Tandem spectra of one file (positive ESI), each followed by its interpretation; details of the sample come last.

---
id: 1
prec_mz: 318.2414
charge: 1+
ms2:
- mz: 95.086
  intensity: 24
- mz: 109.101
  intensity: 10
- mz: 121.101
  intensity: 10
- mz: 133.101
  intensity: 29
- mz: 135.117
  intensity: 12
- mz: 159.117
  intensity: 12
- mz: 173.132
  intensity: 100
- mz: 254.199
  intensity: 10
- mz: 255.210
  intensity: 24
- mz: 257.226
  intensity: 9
Ion C20H32NO2+, likely [M+NH4]+ of C20H28O2; structure open. Confidence 0.97. It comes off at 10.6 min.
Annotated peaks: m/z 95.086 C7H11+; m/z 109.101 C8H13+; m/z 121.101 C9H13+ (C11H19NO2 lost); m/z 133.101 C10H13+ (C10H19NO2 lost); m/z 135.117 C10H15+ (C10H17NO2 lost); m/z 159.117 C12H15+ (C8H17NO2 lost); m/z 173.132 C13H17+ (C7H15NO2 lost); m/z 255.210 C19H27+ (CH5NO2 lost); m/z 257.226 C19H29+ (CH3NO2 lost)

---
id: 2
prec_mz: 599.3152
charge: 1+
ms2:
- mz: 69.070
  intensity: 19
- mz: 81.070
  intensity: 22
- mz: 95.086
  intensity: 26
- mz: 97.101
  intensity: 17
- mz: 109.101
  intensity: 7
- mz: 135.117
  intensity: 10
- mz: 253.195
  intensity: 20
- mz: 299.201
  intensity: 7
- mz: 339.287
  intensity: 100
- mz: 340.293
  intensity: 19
[M+H]+ of LPI 18:1, C27H51O12P. Confidence 0.91. It comes off at 9.5 min.
Annotated peaks: m/z 69.070 C5H9+; m/z 81.070 C6H9+; m/z 95.086 C7H11+; m/z 97.101 C7H13+; m/z 109.101 C8H13+; m/z 135.117 C10H15+; m/z 253.195 C19H25+; m/z 299.201 C20H27O2+; m/z 339.287 C21H39O3+

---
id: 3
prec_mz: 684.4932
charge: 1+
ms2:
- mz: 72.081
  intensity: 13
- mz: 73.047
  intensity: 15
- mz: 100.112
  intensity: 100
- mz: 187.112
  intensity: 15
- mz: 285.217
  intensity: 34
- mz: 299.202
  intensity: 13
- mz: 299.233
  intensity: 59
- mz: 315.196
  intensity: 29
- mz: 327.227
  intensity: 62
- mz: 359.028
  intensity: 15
The ion is C35H66N5O8+. Confidence 0.93. It comes off at 10.4 min.
Annotated peaks: m/z 72.081 C4H10N+; m/z 100.112 C6H14N+; m/z 187.112 C13H15O+; m/z 285.217 C15H29N2O3+; m/z 299.202 C20H27O2+; m/z 299.233 C16H31N2O3+; m/z 315.196 C20H27O3+; m/z 327.227 C17H31N2O4+

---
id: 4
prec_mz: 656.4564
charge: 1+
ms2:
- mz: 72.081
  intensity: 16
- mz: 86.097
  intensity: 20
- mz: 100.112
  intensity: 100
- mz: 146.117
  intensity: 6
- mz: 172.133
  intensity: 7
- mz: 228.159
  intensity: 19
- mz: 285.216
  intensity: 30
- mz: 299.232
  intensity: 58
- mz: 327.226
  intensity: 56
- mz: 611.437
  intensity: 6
Ion C33H62N5O8+, likely [M+NH4]+ of C33H58N4O8; structure open. Confidence 0.98. It comes off at 10.5 min.
Structure candidates for C33H58N4O8 [M+NH4]+, most likely first: CC(C)CC1NC(=O)C(C(C)C)NC(=O)CC(C)COC(=O)C(CC(C)C)N(C)C(=O)C(C(C)C)NC(=O)C(C(C)C)OC1=O 0.16; Sporidesmolide-I, CC(C)CC1N=C(O)C(C(C)C)N=C(O)C(C(C)C)OC(=O)C(CC(C)C)N(C)C(=O)C(C(C)C)N=C(O)C(C(C)C)OC1=O 0.07; not listed 0.77
Annotated peaks: m/z 72.081 C4H10N+; m/z 86.097 C5H12N+; m/z 100.112 C6H14N+; m/z 146.117 C7H16NO2+; m/z 172.133 C9H18NO2+; m/z 228.159 C12H22NO3+; m/z 285.216 C15H29N2O3+; m/z 299.232 C16H31N2O3+; m/z 327.226 C17H31N2O4+; m/z 611.437 C32H59N4O7+ (CH3NO lost)

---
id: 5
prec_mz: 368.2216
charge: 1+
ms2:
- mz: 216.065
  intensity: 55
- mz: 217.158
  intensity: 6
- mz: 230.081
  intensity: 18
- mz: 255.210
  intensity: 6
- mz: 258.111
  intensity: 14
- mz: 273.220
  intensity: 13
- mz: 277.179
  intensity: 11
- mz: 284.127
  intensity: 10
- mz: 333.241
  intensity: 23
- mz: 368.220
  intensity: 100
The ion is C23H30NO3+. Confidence 0.94. It comes off at 9.5 min.
Annotated peaks: m/z 216.065 C12H10NO3+ (C11H20 lost); m/z 217.158 C15H21O+ (C8H9NO2 lost); m/z 230.081 C13H12NO3+ (C10H18 lost); m/z 255.210 C19H27+ (C4H3NO3 lost); m/z 258.111 C15H16NO3+ (C8H14 lost); m/z 277.179 C17H25O3+ (C6H5N lost); m/z 284.127 C17H18NO3+ (C6H12 lost); m/z 368.220 precursor

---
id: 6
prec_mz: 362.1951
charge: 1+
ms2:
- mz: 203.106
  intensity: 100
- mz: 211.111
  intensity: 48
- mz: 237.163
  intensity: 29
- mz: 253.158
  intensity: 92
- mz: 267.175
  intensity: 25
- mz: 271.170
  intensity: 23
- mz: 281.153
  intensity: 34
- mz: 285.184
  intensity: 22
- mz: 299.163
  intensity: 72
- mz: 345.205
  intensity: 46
Ion C20H28NO5+, likely [M+NH4]+ of C20H24O5; structure open. Confidence 0.99. It comes off at 9.3 min.
Annotated peaks: m/z 203.106 C13H15O2+ (C7H13NO3 lost); m/z 211.111 C15H15O+ (C5H13NO4 lost); m/z 237.163 C18H21+ (C2H7NO5 lost); m/z 253.158 C18H21O+ (C2H7NO4 lost); m/z 267.175 C19H23O+ (CH5NO4 lost); m/z 271.170 C18H23O2+ (C2H5NO3 lost); m/z 281.153 C19H21O2+ (CH7NO3 lost); m/z 285.184 C19H25O2+ (CH3NO3 lost); m/z 299.163 C19H23O3+ (CH5NO2 lost)

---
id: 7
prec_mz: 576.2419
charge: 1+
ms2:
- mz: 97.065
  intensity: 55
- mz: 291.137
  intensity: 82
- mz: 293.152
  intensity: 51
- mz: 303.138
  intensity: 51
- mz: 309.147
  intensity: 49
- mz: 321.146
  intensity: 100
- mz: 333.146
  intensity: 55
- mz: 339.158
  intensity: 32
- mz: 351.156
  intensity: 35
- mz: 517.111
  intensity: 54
Ion C29H38NO11+, likely [M+NH4]+ of C29H34O11; structure open. Confidence 0.98. It comes off at 8.9 min.
Structure candidates for C29H34O11 [M+NH4]+, most likely first: C=C1C2(CCC(=O)OC2(C)C)CC(OC(C)=O)C2(C)C13OC14C(=O)OC(C)(C(=C)C12C(=O)OC4C)C3OC(C)=O 0.22; not listed 0.78
Annotated peaks: m/z 97.065 C6H9O+; m/z 291.137 C20H19O2+; m/z 293.152 C20H21O2+; m/z 303.138 C21H19O2+; m/z 309.147 C20H21O3+; m/z 321.146 C21H21O3+; m/z 339.158 C21H23O4+

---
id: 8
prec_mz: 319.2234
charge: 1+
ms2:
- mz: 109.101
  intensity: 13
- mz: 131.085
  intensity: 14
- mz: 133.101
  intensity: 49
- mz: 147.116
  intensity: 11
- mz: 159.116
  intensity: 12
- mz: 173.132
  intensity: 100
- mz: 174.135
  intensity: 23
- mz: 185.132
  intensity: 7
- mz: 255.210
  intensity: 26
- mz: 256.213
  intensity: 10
The ion is C18H32NaO3+. This ion alone may not settle the call. Confidence 0.97. It comes off at 10.3 min.
Annotated peaks: m/z 109.101 C8H13+; m/z 131.085 C10H11+ (C8H21NaO3 lost); m/z 133.101 C10H13+ (C8H19NaO3 lost); m/z 147.116 C11H15+ (C7H17NaO3 lost); m/z 159.116 C12H15+ (C6H17NaO3 lost); m/z 173.132 C13H17+ (C5H15NaO3 lost)

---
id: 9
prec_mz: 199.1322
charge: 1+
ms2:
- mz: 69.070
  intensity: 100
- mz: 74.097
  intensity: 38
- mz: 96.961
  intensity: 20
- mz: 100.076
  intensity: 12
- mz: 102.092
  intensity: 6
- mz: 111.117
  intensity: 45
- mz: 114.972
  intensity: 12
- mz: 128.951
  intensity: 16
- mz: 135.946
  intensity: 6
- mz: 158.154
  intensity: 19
The ion is C11H19O3+. Confidence 0.99. It comes off at 9.6 min.
Annotated peaks: m/z 69.070 C5H9+ (C6H10O3 lost); m/z 111.117 C8H15+ (C3H4O3 lost)

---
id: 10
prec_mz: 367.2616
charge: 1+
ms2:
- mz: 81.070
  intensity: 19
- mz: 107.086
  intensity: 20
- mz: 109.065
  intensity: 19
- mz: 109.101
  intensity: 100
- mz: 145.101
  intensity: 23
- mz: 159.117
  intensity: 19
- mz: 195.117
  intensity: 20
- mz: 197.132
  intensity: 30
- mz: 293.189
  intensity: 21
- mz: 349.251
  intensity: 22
The ion is C25H35O2+. Confidence 1.00. It comes off at 10.6 min.
Annotated peaks: m/z 81.070 C6H9+; m/z 107.086 C8H11+; m/z 109.065 C7H9O+; m/z 109.101 C8H13+; m/z 145.101 C11H13+; m/z 159.117 C12H15+; m/z 195.117 C15H15+ (C10H20O2 lost); m/z 197.132 C15H17+ (C10H18O2 lost); m/z 293.189 C21H25O+ (C4H10O lost); m/z 349.251 C25H33O+ (H2O lost)

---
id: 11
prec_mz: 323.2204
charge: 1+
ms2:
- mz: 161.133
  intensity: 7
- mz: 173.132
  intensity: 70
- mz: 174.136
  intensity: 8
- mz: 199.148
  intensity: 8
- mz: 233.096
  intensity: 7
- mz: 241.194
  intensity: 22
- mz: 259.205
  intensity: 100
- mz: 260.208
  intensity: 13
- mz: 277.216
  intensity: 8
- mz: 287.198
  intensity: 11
Ion C19H31O4+, likely [M+H]+ of C19H30O4; structure open. Confidence 0.81. It comes off at 9.0 min.
Annotated peaks: m/z 161.133 C12H17+ (C7H14O4 lost); m/z 173.132 C13H17+ (C6H14O4 lost); m/z 241.194 C18H25+ (CH6O4 lost); m/z 259.205 C18H27O+ (CH2O2 + H2O lost); m/z 277.216 C18H29O2+ (CH2O2 lost)

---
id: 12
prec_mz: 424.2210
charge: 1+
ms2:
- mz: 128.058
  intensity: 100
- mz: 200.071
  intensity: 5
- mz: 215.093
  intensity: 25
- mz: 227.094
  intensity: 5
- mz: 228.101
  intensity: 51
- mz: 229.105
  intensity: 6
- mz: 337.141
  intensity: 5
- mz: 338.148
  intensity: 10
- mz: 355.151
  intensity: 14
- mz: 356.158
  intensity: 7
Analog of Asperversiamide H (C=CC(C)(C)C1(CC2NC(=O)C3CCCN3C2=O)C(=O)Nc2cc3c(cc21)C=CC(C)(C)O3); mass difference -26.0157, -C2H2. That gives C24H29N3O4 ([M+H]+). Likely change: C2H2 fewer. The scaffold is a hypothesis. It comes off at 8.7 min.
Annotated peaks: m/z 200.071 C12H10NO2+; m/z 215.093 C13H13NO2+•; m/z 228.101 C14H14NO2+ (C10H16N2O2 lost); m/z 338.148 C19H20N3O3+ (C5H10O lost); m/z 355.151 C19H21N3O4+•

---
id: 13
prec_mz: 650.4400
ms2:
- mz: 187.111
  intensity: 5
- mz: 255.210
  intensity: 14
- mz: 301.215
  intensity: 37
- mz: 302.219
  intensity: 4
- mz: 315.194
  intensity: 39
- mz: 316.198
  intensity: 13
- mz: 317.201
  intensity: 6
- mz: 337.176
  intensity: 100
No confident match or formula. It comes off at 9.7 min.

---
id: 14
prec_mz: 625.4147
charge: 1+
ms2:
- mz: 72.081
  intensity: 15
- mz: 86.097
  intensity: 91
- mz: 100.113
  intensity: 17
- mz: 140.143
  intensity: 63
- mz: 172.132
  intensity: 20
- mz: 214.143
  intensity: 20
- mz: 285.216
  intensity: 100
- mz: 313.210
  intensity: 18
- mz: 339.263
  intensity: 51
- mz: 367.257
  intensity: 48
Ion C32H57N4O8+, likely [M+H]+ of C32H56N4O8; structure open. Confidence 0.91. It comes off at 10.2 min.
Structure candidates for C32H56N4O8 [M+H]+, most likely first: Sporidesmolide-III, CC(C)CC1NC(=O)C(C(C)C)NC(=O)C(C(C)C)OC(=O)C(CC(C)C)NC(=O)C(C(C)C)NC(=O)C(C(C)C)OC1=O 0.43; not listed 0.57
Annotated peaks: m/z 72.081 C4H10N+; m/z 86.097 C5H12N+; m/z 100.113 C6H14N+; m/z 140.143 C9H18N+; m/z 172.132 C9H18NO2+; m/z 214.143 C11H20NO3+; m/z 285.216 C15H29N2O3+; m/z 313.210 C16H29N2O4+; m/z 339.263 C19H35N2O3+; m/z 367.257 C20H35N2O4+

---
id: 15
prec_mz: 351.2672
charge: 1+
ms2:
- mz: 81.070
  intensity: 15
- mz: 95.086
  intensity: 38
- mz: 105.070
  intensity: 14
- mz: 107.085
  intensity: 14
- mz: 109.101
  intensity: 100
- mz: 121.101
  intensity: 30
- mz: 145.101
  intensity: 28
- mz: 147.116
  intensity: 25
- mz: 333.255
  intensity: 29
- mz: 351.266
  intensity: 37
The ion is C25H35O+. Confidence 1.00. It comes off at 10.0 min.
Annotated peaks: m/z 81.070 C6H9+; m/z 95.086 C7H11+; m/z 105.070 C8H9+; m/z 107.085 C8H11+; m/z 109.101 C8H13+; m/z 121.101 C9H13+; m/z 145.101 C11H13+; m/z 147.116 C11H15+; m/z 351.266 precursor

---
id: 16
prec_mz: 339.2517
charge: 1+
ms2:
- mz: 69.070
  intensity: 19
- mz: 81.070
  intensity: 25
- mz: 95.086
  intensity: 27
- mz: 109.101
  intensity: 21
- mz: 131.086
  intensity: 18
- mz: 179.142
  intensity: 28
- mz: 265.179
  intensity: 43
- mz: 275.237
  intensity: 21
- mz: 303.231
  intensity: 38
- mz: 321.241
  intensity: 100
Ion C20H35O4+, likely [M+H]+ of C20H34O4; structure open. Confidence 0.88. It comes off at 9.2 min.
Annotated peaks: m/z 69.070 C5H9+; m/z 81.070 C6H9+; m/z 95.086 C7H11+; m/z 109.101 C8H13+; m/z 131.086 C10H11+; m/z 179.142 C12H19O+ (C8H16O3 lost); m/z 265.179 C16H25O3+ (C4H10O lost); m/z 275.237 C19H31O+ (CH2O2 + H2O lost); m/z 303.231 C20H31O2+ (2 H2O lost); m/z 321.241 C20H33O3+ (H2O lost)

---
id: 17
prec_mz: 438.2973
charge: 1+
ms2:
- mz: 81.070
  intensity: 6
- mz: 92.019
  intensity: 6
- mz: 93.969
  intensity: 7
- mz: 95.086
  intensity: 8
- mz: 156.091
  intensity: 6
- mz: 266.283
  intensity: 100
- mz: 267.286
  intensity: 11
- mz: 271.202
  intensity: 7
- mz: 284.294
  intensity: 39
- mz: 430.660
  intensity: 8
Ion C21H45NO6P+, likely [M+H]+ of C21H44NO6P; structure open. Class: Glycerophospholipids. Confidence 0.93. It comes off at 9.5 min.
Annotated peaks: m/z 81.070 C6H9+; m/z 95.086 C7H11+; m/z 266.283 C18H36N+ (C3H9O6P lost); m/z 284.294 C18H38NO+ (C3H7O5P lost)

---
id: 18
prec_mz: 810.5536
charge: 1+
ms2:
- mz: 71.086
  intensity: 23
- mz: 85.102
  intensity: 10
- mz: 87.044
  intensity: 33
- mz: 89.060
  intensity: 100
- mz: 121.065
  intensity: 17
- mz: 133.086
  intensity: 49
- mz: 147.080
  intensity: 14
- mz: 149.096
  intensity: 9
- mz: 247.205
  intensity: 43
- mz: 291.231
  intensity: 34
Ion C41H80NO14+, likely [M+NH4]+ of C41H76O14; structure open. Confidence 0.92. It comes off at 9.6 min.
Structure candidates for C41H76O14 [M+NH4]+, most likely first: CCCCCCCCCc1ccc(OCCOCCOCCOCCOCCOCCOCCOCCOCCOCCOCCOCCOCCO)cc1 0.46; CCCCCCC(C)(C)c1ccc(OCCOCCOCCOCCOCCOCCOCCOCCOCCOCCOCCOCCOCCO)cc1 0.07; CCC(C)CCC(CC)c1ccc(OCCOCCOCCOCCOCCOCCOCCOCCOCCOCCOCCOCCOCCO)cc1 0.05; CCCCCC(C)(CC)c1ccc(OCCOCCOCCOCCOCCOCCOCCOCCOCCOCCOCCOCCOCCO)cc1 0.04; not listed 0.38
Annotated peaks: m/z 71.086 C5H11+; m/z 85.102 C6H13+; m/z 87.044 C4H7O2+; m/z 89.060 C4H9O2+; m/z 121.065 C8H9O+; m/z 133.086 C6H13O3+; m/z 147.080 C10H11O+; m/z 149.096 C10H13O+; m/z 247.205 C17H27O+; m/z 291.231 C19H31O2+

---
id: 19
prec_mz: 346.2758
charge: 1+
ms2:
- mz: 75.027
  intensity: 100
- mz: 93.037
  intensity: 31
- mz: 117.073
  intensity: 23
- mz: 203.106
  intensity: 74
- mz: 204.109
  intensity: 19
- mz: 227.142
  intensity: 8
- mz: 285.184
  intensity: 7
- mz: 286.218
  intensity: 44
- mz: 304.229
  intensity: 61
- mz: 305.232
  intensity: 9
Unassigned. It comes off at 9.2 min.

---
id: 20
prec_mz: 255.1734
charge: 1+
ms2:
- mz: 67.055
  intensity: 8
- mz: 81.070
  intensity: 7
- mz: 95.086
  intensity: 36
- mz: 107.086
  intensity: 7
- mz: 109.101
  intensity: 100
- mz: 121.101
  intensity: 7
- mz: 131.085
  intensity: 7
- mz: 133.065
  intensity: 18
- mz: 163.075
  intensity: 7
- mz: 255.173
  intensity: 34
The ion is C18H23O+. Confidence 1.00. It comes off at 9.2 min.
Annotated peaks: m/z 67.055 C5H7+ (C13H16O lost); m/z 81.070 C6H9+ (C12H14O lost); m/z 95.086 C7H11+ (C11H12O lost); m/z 107.086 C8H11+ (C10H12O lost); m/z 109.101 C8H13+ (C10H10O lost); m/z 121.101 C9H13+ (C9H10O lost); m/z 131.085 C10H11+ (C8H12O lost); m/z 133.065 C9H9O+ (C9H14 lost); m/z 255.173 precursor

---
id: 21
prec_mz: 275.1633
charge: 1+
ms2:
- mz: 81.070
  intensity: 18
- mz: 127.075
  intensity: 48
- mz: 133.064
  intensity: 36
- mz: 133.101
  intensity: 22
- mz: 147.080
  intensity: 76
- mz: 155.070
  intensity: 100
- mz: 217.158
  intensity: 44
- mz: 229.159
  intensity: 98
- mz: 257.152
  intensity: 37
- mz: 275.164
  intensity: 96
The ion is C17H23O3+. Confidence 1.00. It comes off at 9.3 min.
Annotated peaks: m/z 81.070 C6H9+ (C11H14O3 lost); m/z 127.075 C7H11O2+ (C10H12O lost); m/z 133.064 C9H9O+ (C8H14O2 lost); m/z 133.101 C10H13+ (C7H10O3 lost); m/z 147.080 C10H11O+ (C7H12O2 lost); m/z 155.070 C8H11O3+ (C9H12 lost); m/z 217.158 C15H21O+ (C2H2O2 lost); m/z 229.159 C16H21O+ (CH2O2 lost); m/z 257.152 C17H21O2+ (H2O lost); m/z 275.164 precursor

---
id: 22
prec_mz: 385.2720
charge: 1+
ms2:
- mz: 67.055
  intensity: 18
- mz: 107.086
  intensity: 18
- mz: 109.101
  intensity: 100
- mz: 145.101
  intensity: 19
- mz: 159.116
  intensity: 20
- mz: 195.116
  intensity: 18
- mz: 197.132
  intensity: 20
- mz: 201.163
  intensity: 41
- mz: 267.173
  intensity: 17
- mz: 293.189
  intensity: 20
The ion is C25H37O3+. Confidence 1.00. It comes off at 10.3 min.
Annotated peaks: m/z 67.055 C5H7+; m/z 107.086 C8H11+; m/z 109.101 C8H13+; m/z 145.101 C11H13+; m/z 159.116 C12H15+; m/z 195.116 C15H15+ (C10H22O3 lost); m/z 197.132 C15H17+ (C10H20O3 lost); m/z 201.163 C15H21+ (C10H16O3 lost); m/z 267.173 C19H23O+ (C6H14O2 lost)

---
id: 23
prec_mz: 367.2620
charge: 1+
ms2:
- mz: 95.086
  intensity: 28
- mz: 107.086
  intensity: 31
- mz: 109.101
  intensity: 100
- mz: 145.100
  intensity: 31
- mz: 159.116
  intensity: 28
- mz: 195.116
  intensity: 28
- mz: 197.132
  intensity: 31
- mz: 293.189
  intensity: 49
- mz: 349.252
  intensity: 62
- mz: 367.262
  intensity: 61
The ion is C25H35O2+. Confidence 1.00. It comes off at 10.2 min.
Annotated peaks: m/z 95.086 C7H11+; m/z 107.086 C8H11+; m/z 109.101 C8H13+; m/z 145.100 C11H13+; m/z 159.116 C12H15+; m/z 195.116 C15H15+ (C10H20O2 lost); m/z 197.132 C15H17+ (C10H18O2 lost); m/z 293.189 C21H25O+ (C4H10O lost); m/z 349.252 C25H33O+ (H2O lost); m/z 367.262 precursor

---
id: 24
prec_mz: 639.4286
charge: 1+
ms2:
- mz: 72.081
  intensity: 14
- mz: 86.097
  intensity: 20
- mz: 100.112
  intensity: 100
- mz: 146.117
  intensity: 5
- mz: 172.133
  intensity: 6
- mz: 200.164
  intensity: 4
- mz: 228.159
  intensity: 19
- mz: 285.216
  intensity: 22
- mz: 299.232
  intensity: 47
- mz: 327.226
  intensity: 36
Ion C33H59N4O8+, likely [M+H]+ of C33H58N4O8; structure open. Confidence 0.98. It comes off at 10.5 min.
Structure candidates for C33H58N4O8 [M+H]+, most likely first: Sporidesmolide-I, CC(C)CC1N=C(O)C(C(C)C)N=C(O)C(C(C)C)OC(=O)C(CC(C)C)N(C)C(=O)C(C(C)C)N=C(O)C(C(C)C)OC1=O 0.30; CC(C)CC1NC(=O)C(C(C)C)NC(=O)CC(C)COC(=O)C(CC(C)C)N(C)C(=O)C(C(C)C)NC(=O)C(C(C)C)OC1=O 0.15; not listed 0.55
Annotated peaks: m/z 72.081 C4H10N+; m/z 86.097 C5H12N+; m/z 100.112 C6H14N+; m/z 146.117 C7H16NO2+; m/z 172.133 C9H18NO2+; m/z 200.164 C11H22NO2+; m/z 228.159 C12H22NO3+; m/z 285.216 C15H29N2O3+; m/z 299.232 C16H31N2O3+; m/z 327.226 C17H31N2O4+

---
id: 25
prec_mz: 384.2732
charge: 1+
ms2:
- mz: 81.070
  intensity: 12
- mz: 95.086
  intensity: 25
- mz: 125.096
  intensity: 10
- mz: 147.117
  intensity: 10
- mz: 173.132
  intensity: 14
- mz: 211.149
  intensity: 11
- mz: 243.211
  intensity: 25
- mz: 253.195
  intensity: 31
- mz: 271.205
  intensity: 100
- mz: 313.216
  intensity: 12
Ion C21H38NO5+, likely [M+NH4]+ of C21H34O5; structure open. Confidence 0.98. It comes off at 9.3 min.
Structure candidates for C21H34O5 [M+NH4]+, most likely first: COC(=O)C1(C)CCCC2(C)C1CCC1(O)C2CC(O)C2(C(C)C)OC12 0.09; COC(=O)C1(C)CCCC2(C)C1CCC1(O)C2CC2OC2(C(C)C)C1O 0.07; COC(=O)C1(C)CCCC2(C)C1CC(O)C13OC1C(O)(C(C)C)CCC23 0.03; not listed 0.81
Annotated peaks: m/z 81.070 C6H9+; m/z 95.086 C7H11+; m/z 125.096 C8H13O+; m/z 147.117 C11H15+; m/z 173.132 C13H17+; m/z 211.149 C16H19+ (C5H19NO5 lost); m/z 243.211 C18H27+ (C3H11NO5 lost); m/z 253.195 C19H25+ (C2H13NO5 lost); m/z 271.205 C19H27O+ (C2H11NO4 lost); m/z 313.216 C21H29O2+ (H9NO3 lost)

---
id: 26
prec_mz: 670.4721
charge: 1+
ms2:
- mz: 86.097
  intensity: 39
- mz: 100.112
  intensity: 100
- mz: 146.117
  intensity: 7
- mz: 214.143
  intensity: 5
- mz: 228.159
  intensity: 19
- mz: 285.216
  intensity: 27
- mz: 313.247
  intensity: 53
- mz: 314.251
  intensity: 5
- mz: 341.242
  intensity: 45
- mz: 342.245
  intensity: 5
Ion C34H64N5O8+, likely [M+NH4]+ of C34H60N4O8; structure open. Confidence 0.99. It comes off at 10.5 min.
Structure candidates for C34H60N4O8 [M+NH4]+, most likely first: Sporidesmolide II, CCC(C)C1N=C(O)C(C(C)C)OC(=O)C(CC(C)C)N(C)C(=O)C(C(C)C)N=C(O)C(C(C)C)OC(=O)C(CC(C)C)N=C1O 0.26; not listed 0.74
Annotated peaks: m/z 86.097 C5H12N+; m/z 100.112 C6H14N+; m/z 146.117 C7H16NO2+; m/z 214.143 C11H20NO3+; m/z 228.159 C12H22NO3+; m/z 285.216 C15H29N2O3+; m/z 313.247 C17H33N2O3+

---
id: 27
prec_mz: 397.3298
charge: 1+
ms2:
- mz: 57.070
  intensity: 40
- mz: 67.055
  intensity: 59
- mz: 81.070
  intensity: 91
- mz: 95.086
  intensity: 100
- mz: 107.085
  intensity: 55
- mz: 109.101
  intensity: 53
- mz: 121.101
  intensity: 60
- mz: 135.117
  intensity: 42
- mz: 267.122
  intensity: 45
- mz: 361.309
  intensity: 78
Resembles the [M+H]+ spectrum of FA 20:2 (m/z 309.2788); the precursor differs by +C4H8O2. Ion C24H45O4+, neutral C24H44O4. The scaffold is a hypothesis. It comes off at 8.9 min.
Annotated peaks: m/z 67.055 C5H7+; m/z 81.070 C6H9+; m/z 95.086 C7H11+; m/z 107.085 C8H11+; m/z 109.101 C8H13+; m/z 121.101 C9H13+; m/z 135.117 C10H15+; m/z 361.309 C24H41O2+ (2 H2O lost)

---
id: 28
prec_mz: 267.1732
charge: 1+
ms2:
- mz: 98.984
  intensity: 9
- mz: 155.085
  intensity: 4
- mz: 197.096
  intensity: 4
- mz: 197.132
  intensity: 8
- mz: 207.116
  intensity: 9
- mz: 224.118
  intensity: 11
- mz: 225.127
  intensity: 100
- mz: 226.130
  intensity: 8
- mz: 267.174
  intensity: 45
The ion is C19H23O+. Confidence 1.00. It comes off at 9.3 min.
Annotated peaks: m/z 155.085 C12H11+ (C7H12O lost); m/z 197.096 C14H13O+ (C5H10 lost); m/z 197.132 C15H17+ (C4H6O lost); m/z 207.116 C16H15+ (C3H8O lost); m/z 224.118 C16H16O+•; m/z 225.127 C16H17O+ (C3H6 lost); m/z 267.174 precursor

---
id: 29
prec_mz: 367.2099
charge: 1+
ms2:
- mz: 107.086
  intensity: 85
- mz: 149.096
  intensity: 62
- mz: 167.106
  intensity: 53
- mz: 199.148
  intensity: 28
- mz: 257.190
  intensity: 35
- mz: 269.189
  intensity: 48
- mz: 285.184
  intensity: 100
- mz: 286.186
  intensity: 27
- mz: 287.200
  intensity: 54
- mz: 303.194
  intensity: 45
The ion is C20H31O6+. Confidence 1.00. It comes off at 8.6 min.
Annotated peaks: m/z 107.086 C8H11+; m/z 149.096 C10H13O+; m/z 167.106 C10H15O2+; m/z 199.148 C15H19+ (C5H12O6 lost); m/z 257.190 C18H25O+ (C2H6O5 lost); m/z 269.189 C19H25O+ (CH6O5 lost); m/z 285.184 C19H25O2+ (CH6O4 lost); m/z 287.200 C19H27O2+ (CH4O4 lost); m/z 303.194 C19H27O3+ (CH2O2 + H2O lost)

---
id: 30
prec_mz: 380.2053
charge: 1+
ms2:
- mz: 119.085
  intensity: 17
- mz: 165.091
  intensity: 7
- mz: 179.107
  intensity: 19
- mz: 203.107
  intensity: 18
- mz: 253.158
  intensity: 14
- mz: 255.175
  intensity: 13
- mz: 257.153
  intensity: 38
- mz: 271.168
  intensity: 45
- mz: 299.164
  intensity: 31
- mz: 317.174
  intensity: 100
Ion C20H30NO6+, likely [M+NH4]+ of C20H26O6; structure open. Confidence 0.94. It comes off at 8.8 min.
Annotated peaks: m/z 119.085 C9H11+; m/z 165.091 C10H13O2+; m/z 179.107 C11H15O2+; m/z 203.107 C13H15O2+ (C7H15NO4 lost); m/z 253.158 C18H21O+ (C2H9NO5 lost); m/z 255.175 C18H23O+ (C2H7NO5 lost); m/z 257.153 C17H21O2+ (C3H9NO4 lost); m/z 271.168 C18H23O2+ (C2H7NO4 lost); m/z 299.164 C19H23O3+ (CH7NO3 lost); m/z 317.174 C19H25O4+ (CH5NO2 lost)

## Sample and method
Organisms in the study include: Bacteria, Fungi
Acquired on: Q Exactive Plus
Preparation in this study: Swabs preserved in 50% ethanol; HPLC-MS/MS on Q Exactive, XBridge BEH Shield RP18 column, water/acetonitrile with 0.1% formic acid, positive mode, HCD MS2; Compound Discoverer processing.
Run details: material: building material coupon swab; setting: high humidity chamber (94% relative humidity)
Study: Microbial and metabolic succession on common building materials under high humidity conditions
Tags: metabolomics, built environment
